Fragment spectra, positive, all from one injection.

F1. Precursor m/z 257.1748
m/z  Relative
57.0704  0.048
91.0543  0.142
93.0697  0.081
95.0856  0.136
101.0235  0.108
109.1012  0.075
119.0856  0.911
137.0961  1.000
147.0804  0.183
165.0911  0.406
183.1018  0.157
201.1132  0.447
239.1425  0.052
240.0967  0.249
Ion C14H25O4+, likely [M+H]+ of C14H24O4; structure open. Confidence 0.99. Retention time: 331 s.
Annotated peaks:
  183.1018 C10H15O3+
  137.0961 C9H13O+
  119.0856 C9H11+
  109.1012 C8H13+
  101.0235 C4H5O3+
  95.0856 C7H11+
  93.0697 C7H9+
  91.0543 C7H7+
  57.0704 C4H9+

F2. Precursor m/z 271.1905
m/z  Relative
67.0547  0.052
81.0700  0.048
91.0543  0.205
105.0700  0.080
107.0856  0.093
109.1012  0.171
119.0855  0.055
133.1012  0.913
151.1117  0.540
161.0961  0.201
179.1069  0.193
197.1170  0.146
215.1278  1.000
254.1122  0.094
Ion C15H27O4+, likely [M+H]+ of C15H26O4; structure open. Confidence 0.96. Retention time: 354 s.
Annotated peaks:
  215.1278 C11H19O4+
  197.1170 C11H17O3+
  151.1117 C10H15O+
  133.1012 C10H13+
  119.0855 C9H11+
  109.1012 C8H13+
  107.0856 C8H11+
  105.0700 C8H9+
  91.0543 C7H7+
  81.0700 C6H9+
  67.0547 C5H7+

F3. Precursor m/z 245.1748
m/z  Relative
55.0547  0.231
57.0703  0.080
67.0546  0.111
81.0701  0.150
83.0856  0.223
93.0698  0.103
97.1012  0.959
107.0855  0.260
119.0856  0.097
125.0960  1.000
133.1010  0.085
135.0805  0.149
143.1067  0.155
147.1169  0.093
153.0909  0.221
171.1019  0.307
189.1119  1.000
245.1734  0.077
Ion C13H25O4+, likely [M+H]+ of C13H24O4; structure open. Confidence 0.99. Retention time: 356 s.
Ranked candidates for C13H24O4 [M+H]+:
  9-butoxy-9-oxononanoic acid, CCCCOC(=O)CCCCCCCC(=O)O (in silico), p=0.16
  something else, p=0.84
Annotated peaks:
  245.1734 C13H25O4+ precursor
  189.1119 C9H17O4+
  171.1019 C9H15O3+
  147.1169 C11H15+
  143.1067 C8H15O2+
  133.1010 C10H13+
  125.0960 C8H13O+
  119.0856 C9H11+
  107.0855 C8H11+
  97.1012 C7H13+
  93.0698 C7H9+
  83.0856 C6H11+
  81.0701 C6H9+
  67.0546 C5H7+
  57.0703 C4H9+
  55.0547 C4H7+

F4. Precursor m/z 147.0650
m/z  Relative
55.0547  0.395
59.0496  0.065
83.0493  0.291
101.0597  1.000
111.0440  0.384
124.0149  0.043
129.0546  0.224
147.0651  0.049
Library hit: adipic acid; C6H10O4; [M+H]+; O=C(O)CCCCC(=O)O. Regioisomers cannot be ruled out by MS2. Retention time: 362 s.
Annotated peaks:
  147.0651 C6H11O4+ precursor
  129.0546 C6H9O3+
  111.0440 C6H7O2+
  101.0597 C5H9O2+
  83.0493 C5H7O+
  59.0496 C3H7O+
  55.0547 C4H7+

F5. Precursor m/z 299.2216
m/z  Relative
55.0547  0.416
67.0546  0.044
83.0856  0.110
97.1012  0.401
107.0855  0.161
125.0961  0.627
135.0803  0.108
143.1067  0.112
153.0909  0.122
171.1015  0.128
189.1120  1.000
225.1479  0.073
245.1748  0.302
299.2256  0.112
The ion is C17H31O4+. Confidence 0.99. Retention time: 362 s.
Annotated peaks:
  245.1748 C13H25O4+
  225.1479 C13H21O3+
  189.1120 C9H17O4+
  171.1015 C9H15O3+
  153.0909 C9H13O2+
  143.1067 C8H15O2+
  135.0803 C9H11O+
  125.0961 C8H13O+
  107.0855 C8H11+
  97.1012 C7H13+
  83.0856 C6H11+
  67.0546 C5H7+
  55.0547 C4H7+

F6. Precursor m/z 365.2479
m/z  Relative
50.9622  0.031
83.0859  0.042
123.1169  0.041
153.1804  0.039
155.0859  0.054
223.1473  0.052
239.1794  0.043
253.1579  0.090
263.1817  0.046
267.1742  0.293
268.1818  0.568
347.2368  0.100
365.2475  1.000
Ion formula probably C25H33O2+. Confidence 0.81. Retention time: 400 s.
Annotated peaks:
  365.2475 C25H33O2+ precursor
  347.2368 C25H31O+
  268.1818 C19H24O+•
  267.1742 C19H23O+
  253.1579 C18H21O+
  239.1794 C18H23+
  223.1473 C17H19+
  155.0859 C12H11+
  123.1169 C9H15+
  83.0859 C6H11+

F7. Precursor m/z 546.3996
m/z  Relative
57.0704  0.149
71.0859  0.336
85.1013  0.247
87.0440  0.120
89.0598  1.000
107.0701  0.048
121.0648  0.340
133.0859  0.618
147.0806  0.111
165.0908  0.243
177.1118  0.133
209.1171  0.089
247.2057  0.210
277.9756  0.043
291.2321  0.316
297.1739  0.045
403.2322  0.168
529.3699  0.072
Level 3: related to the [M+NH4]+ ion of Nonoxynol-9, CCCCCCCCCc1ccc(OCCOCCOCCOCCOCCOCCOCCOCCOCCO)cc1, with -C4H8O2 (-88.0524 Da). (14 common, 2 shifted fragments) That gives C29H52O8 ([M+NH4]+). The link is tentative. Retention time: 415 s.
Annotated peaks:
  403.2322 C20H35O8+
  291.2321 C19H31O2+
  247.2057 C17H27O+
  209.1171 C12H17O3+
  165.0908 C10H13O2+
  147.0806 C10H11O+
  121.0648 C8H9O+
  107.0701 C4H11O3+
  87.0440 C4H7O2+
  85.1013 C6H13+
  71.0859 C5H11+
  57.0704 C4H9+

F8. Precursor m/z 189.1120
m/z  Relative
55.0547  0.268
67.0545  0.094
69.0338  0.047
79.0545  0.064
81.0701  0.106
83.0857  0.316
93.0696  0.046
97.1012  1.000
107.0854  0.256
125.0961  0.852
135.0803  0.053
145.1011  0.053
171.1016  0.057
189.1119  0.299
Ion C9H17O4+, likely [M+H]+ of C9H16O4; structure open. Confidence 0.98. Retention time: 416 s.
Ranked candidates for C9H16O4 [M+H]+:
  Azelaic acid, O=C(O)CCCCCCCC(=O)O, p=0.26
  3-ethylheptanedioic acid, CCC(CCCC(=O)O)CC(=O)O, p=0.03
  3,4-dimethylheptanedioic acid, CC(CCC(=O)O)C(C)CC(=O)O, p=0.03
  something else, p=0.68
Annotated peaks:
  189.1119 C9H17O4+ precursor
  171.1016 C9H15O3+
  135.0803 C9H11O+
  125.0961 C8H13O+
  107.0854 C8H11+
  97.1012 C7H13+
  93.0696 C7H9+
  83.0857 C6H11+
  81.0701 C6H9+
  79.0545 C6H7+
  69.0338 C4H5O+
  67.0545 C5H7+
  55.0547 C4H7+

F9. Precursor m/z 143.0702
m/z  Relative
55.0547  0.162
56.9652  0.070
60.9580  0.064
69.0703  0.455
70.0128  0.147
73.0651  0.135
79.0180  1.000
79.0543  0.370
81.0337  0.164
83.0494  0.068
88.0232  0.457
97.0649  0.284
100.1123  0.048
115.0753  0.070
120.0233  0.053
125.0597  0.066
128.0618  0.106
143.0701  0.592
The ion is C7H11O3+. Confidence 1.00. Retention time: 420 s.
Ranked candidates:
  pimelic acid, O=C(O)CCCCCC(=O)O as [M+H-H2O]+, p=0.05
  3-methyloxepane-2,7-dione, CC1CCCC(=O)OC1=O as [M+H]+, p=0.05
  oxocane-2,7-dione, O=C1CCCCC(=O)OC1 as [M+H]+, p=0.04
  something else, p=0.86
Annotated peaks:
  143.0701 C7H11O3+ precursor
  125.0597 C7H9O2+
  115.0753 C6H11O2+
  97.0649 C6H9O+
  83.0494 C5H7O+
  81.0337 C5H5O+
  79.0543 C6H7+
  79.0180 C5H3O+
  73.0651 C4H9O+
  69.0703 C5H9+
  55.0547 C4H7+

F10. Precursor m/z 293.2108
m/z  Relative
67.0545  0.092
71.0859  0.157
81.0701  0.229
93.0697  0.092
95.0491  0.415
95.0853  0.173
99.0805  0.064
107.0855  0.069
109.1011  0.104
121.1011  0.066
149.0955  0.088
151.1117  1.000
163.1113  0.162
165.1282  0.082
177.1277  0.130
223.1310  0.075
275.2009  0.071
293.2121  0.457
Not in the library, but it fragments like FA 18:3;O offset by -2.0157 = -H2. (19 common, 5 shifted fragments) That gives C18H28O3 ([M+H]+). Treat the relationship as a lead only. Retention time: 422 s.
Annotated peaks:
  293.2121 C18H29O3+ precursor
  275.2009 C18H27O2+
  177.1277 C12H17O+
  165.1282 C11H17O+
  163.1113 C11H15O+
  151.1117 C10H15O+
  149.0955 C10H13O+
  121.1011 C9H13+
  109.1011 C8H13+
  107.0855 C8H11+
  99.0805 C6H11O+
  95.0853 C7H11+
  95.0491 C6H7O+
  93.0697 C7H9+
  81.0701 C6H9+
  71.0859 C5H11+
  67.0545 C5H7+

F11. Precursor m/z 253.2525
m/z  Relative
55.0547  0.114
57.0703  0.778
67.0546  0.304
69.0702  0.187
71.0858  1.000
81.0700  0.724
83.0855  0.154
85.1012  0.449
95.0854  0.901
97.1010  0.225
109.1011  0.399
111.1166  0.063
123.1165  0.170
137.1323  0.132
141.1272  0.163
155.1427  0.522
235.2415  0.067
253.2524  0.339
Level 3: related to the [M+H-H2O]+ ion of stearic acid, CCCCCCCCCCCCCCCCCC(=O)O, with -CH2 (-14.0157 Da). (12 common, 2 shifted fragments) That gives C17H33O+. Treat the relationship as a lead only. Retention time: 435 s.
Annotated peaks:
  253.2524 C17H33O+ precursor
  235.2415 C17H31+
  137.1323 C10H17+
  123.1165 C9H15+
  111.1166 C8H15+
  109.1011 C8H13+
  97.1010 C7H13+
  95.0854 C7H11+
  85.1012 C6H13+
  83.0855 C6H11+
  81.0700 C6H9+
  71.0858 C5H11+
  69.0702 C5H9+
  67.0546 C5H7+
  57.0703 C4H9+
  55.0547 C4H7+

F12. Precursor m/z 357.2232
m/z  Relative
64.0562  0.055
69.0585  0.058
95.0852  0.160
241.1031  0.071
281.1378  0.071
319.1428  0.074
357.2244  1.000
No confident match or formula. Retention time: 452 s.

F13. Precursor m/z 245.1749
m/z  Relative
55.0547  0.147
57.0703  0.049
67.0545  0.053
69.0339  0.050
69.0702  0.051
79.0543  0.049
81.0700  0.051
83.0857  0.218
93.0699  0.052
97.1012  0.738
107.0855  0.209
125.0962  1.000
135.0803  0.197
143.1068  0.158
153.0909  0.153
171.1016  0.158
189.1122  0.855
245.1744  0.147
The ion is C13H25O4+. Confidence 1.00. Retention time: 461 s.
Annotated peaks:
  245.1744 C13H25O4+ precursor
  189.1122 C9H17O4+
  171.1016 C9H15O3+
  143.1068 C8H15O2+
  125.0962 C8H13O+
  107.0855 C8H11+
  97.1012 C7H13+
  93.0699 C7H9+
  83.0857 C6H11+
  81.0700 C6H9+
  79.0543 C6H7+
  69.0702 C5H9+
  69.0339 C4H5O+
  67.0545 C5H7+
  57.0703 C4H9+
  55.0547 C4H7+

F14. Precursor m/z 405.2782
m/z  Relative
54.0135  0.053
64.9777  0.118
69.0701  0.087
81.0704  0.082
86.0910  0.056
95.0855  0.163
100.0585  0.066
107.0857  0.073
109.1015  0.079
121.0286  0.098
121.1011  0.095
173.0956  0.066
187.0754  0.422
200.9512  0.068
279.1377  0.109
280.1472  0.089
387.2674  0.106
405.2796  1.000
Level 4: C28H37O2+. Retention time: 476 s.
Annotated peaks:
  405.2796 C28H37O2+ precursor
  387.2674 C28H35O+
  279.1377 C19H19O2+
  187.0754 C12H11O2+
  173.0956 C12H13O+
  121.1011 C9H13+
  121.0286 C7H5O2+
  109.1015 C8H13+
  107.0857 C8H11+
  95.0855 C7H11+
  81.0704 C6H9+
  69.0701 C5H9+

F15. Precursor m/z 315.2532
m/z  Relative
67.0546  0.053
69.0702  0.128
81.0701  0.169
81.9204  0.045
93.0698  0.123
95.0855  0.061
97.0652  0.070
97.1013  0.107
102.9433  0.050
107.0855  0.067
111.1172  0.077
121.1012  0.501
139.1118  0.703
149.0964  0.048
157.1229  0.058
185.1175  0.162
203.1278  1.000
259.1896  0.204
Putatively Dibutyl sebacate (C18H34O4, [M+H]+): CCCCOC(=O)CCCCCCCCC(=O)OCCCC. Retention time: 479 s.
Annotated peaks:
  259.1896 C14H27O4+
  203.1278 C10H19O4+
  185.1175 C10H17O3+
  157.1229 C9H17O2+
  149.0964 C10H13O+
  139.1118 C9H15O+
  121.1012 C9H13+
  111.1172 C8H15+
  107.0855 C8H11+
  97.1013 C7H13+
  97.0652 C6H9O+
  95.0855 C7H11+
  93.0698 C7H9+
  81.0701 C6H9+
  69.0702 C5H9+
  67.0546 C5H7+

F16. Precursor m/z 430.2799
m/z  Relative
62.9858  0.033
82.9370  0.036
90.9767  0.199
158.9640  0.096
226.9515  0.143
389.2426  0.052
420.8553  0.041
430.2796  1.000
Unknown. Retention time: 496 s.

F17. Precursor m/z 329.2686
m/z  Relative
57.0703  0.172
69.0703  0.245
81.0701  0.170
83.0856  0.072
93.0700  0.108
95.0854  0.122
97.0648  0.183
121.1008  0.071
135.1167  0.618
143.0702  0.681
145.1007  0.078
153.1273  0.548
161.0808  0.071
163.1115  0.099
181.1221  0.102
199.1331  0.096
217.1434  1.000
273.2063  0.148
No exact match. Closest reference: Dibutyl sebacate, CCCCOC(=O)CCCCCCCCC(=O)OCCCC ([M+H]+ 315.2530), shifted by +14.0157 (+CH2). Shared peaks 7, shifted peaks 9. That gives C19H36O4 ([M+H]+). The link is tentative. Retention time: 497 s.
Annotated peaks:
  273.2063 C15H29O4+
  217.1434 C11H21O4+
  199.1331 C11H19O3+
  163.1115 C11H15O+
  153.1273 C10H17O+
  145.1007 C11H13+
  135.1167 C10H15+
  121.1008 C9H13+
  97.0648 C6H9O+
  95.0854 C7H11+
  93.0700 C7H9+
  83.0856 C6H11+
  81.0701 C6H9+
  69.0703 C5H9+
  57.0703 C4H9+

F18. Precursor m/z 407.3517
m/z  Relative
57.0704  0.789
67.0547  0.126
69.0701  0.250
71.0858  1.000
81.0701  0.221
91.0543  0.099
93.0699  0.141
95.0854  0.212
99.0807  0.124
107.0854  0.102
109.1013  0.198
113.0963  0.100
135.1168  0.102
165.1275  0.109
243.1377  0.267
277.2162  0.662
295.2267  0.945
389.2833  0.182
The ion is C26H47O3+. Confidence 0.93. Retention time: 501 s.
Ranked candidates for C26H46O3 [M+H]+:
  2-ethylhexyl 9-(5-pentylfuran-2-yl)nonanoate, CCCCCc1ccc(CCCCCCCCC(=O)OCC(CC)CCCC)o1, p=0.10
  2-ethylhexyl 8-(5-hexylfuran-2-yl)octanoate, CCCCCCc1ccc(CCCCCCCC(=O)OCC(CC)CCCC)o1, p=0.09
  something else, p=0.81
Annotated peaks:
  295.2267 C18H31O3+
  277.2162 C18H29O2+
  165.1275 C11H17O+
  135.1168 C10H15+
  113.0963 C7H13O+
  109.1013 C8H13+
  107.0854 C8H11+
  99.0807 C6H11O+
  95.0854 C7H11+
  93.0699 C7H9+
  91.0543 C7H7+
  81.0701 C6H9+
  71.0858 C5H11+
  69.0701 C5H9+
  67.0547 C5H7+
  57.0704 C4H9+

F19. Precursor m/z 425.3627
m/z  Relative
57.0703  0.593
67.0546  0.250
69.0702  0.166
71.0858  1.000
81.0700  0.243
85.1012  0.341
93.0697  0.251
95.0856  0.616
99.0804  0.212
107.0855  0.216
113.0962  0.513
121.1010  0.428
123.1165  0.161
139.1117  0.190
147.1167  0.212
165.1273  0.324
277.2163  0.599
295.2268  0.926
Ion formula probably C26H49O4+. This ion alone may not settle the call. Confidence 0.84. Retention time: 502 s.
Annotated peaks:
  295.2268 C18H31O3+
  165.1273 C11H17O+
  147.1167 C11H15+
  139.1117 C9H15O+
  123.1165 C9H15+
  121.1010 C9H13+
  113.0962 C7H13O+
  107.0855 C8H11+
  99.0804 C6H11O+
  95.0856 C7H11+
  93.0697 C7H9+
  85.1012 C6H13+
  81.0700 C6H9+
  71.0858 C5H11+
  69.0702 C5H9+
  67.0546 C5H7+
  57.0703 C4H9+

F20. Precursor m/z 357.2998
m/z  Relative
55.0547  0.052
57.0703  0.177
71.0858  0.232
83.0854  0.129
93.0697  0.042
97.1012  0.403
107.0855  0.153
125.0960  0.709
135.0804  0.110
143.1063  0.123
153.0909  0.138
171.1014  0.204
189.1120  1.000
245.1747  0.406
Ion C21H41O4+, likely [M+H]+ of C21H40O4; structure open. Confidence 0.98. Retention time: 529 s.
Annotated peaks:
  245.1747 C13H25O4+
  189.1120 C9H17O4+
  171.1014 C9H15O3+
  153.0909 C9H13O2+
  143.1063 C8H15O2+
  135.0804 C9H11O+
  125.0960 C8H13O+
  107.0855 C8H11+
  97.1012 C7H13+
  93.0697 C7H9+
  83.0854 C6H11+
  71.0858 C5H11+
  57.0703 C4H9+
  55.0547 C4H7+

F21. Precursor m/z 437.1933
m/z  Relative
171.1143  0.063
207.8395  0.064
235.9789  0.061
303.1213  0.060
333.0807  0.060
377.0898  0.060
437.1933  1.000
No annotation. Retention time: 539 s.

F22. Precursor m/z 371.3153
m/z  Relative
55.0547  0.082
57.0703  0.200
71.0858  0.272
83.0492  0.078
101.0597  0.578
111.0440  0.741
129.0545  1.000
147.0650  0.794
Level 2: Di(2-ethylhexyl) adipate | C22H42O4 | [M+H]+ | CCCCC(CC)COC(=O)CCCCC(=O)OCC(CC)CCCC Isomers are not excluded. Retention time: 544 s.
Annotated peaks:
  147.0650 C6H11O4+
  129.0545 C6H9O3+
  111.0440 C6H7O2+
  101.0597 C5H9O2+
  83.0492 C5H7O+
  71.0858 C5H11+
  57.0703 C4H9+
  55.0547 C4H7+

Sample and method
Source given for the study: environmental samples
MS platform: Q Exactive
Preparation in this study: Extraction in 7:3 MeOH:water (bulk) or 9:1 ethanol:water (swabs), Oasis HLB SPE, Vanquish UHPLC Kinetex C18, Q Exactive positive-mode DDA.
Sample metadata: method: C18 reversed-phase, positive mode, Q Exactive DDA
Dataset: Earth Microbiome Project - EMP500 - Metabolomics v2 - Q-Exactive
